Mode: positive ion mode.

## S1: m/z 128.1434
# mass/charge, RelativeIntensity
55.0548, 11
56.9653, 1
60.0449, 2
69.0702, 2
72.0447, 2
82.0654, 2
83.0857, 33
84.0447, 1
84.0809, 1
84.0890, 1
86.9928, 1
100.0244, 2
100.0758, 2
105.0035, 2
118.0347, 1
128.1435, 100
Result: The ion is C8H18N+. Class: Organonitrogen compounds. Eluted at 0.6 min.
Peak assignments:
55.0548: C4H7+ (C4H11N lost)
69.0702: C5H9+ (C3H9N lost)
83.0857: C6H11+ (C2H7N lost)
128.1435: C8H18N+ (precursor)

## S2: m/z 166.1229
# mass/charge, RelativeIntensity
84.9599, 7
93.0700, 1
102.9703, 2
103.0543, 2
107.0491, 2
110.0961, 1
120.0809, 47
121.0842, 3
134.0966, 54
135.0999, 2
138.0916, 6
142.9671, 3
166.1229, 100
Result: The ion is C10H16NO+. Eluted at 0.6 min.
Peak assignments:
120.0809: C8H10N+ (C2H6O lost)
134.0966: C9H12N+ (CH4O lost)
138.0916: C8H12NO+ (C2H4 lost)
166.1229: C10H16NO+ (precursor)

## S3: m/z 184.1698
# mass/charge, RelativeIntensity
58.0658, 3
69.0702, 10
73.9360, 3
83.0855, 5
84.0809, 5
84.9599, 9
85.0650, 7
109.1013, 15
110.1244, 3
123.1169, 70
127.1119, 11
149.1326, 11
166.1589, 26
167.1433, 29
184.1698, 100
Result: The ion is C11H22NO+. Eluted at 2.2 min.
Peak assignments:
58.0658: C3H8N+
69.0702: C5H9+
83.0855: C6H11+
84.0809: C5H10N+
85.0650: C5H9O+ (C6H13N lost)
109.1013: C8H13+ (C3H9NO lost)
123.1169: C9H15+ (C2H7NO lost)
127.1119: C8H15O+ (C3H7N lost)
149.1326: C11H17+ (H2O + NH3 lost)
166.1589: C11H20N+ (H2O lost)
167.1433: C11H19O+ (NH3 lost)
184.1698: C11H22NO+ (precursor)

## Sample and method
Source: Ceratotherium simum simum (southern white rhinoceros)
Mass spectrometer: Q Exactive
Sample metadata: latitude and longitude as deposited: 32.88 N, 117.23 W; health: healthy; extract: methanol-water (1:1); material: feces; sex: female; setting: zoo; method: C18 reverse phase, positive ESI, Q Exactive
Project: SD Zoo - Rhino fecal samples 2019
Keywords: Rhino, fecal
Repository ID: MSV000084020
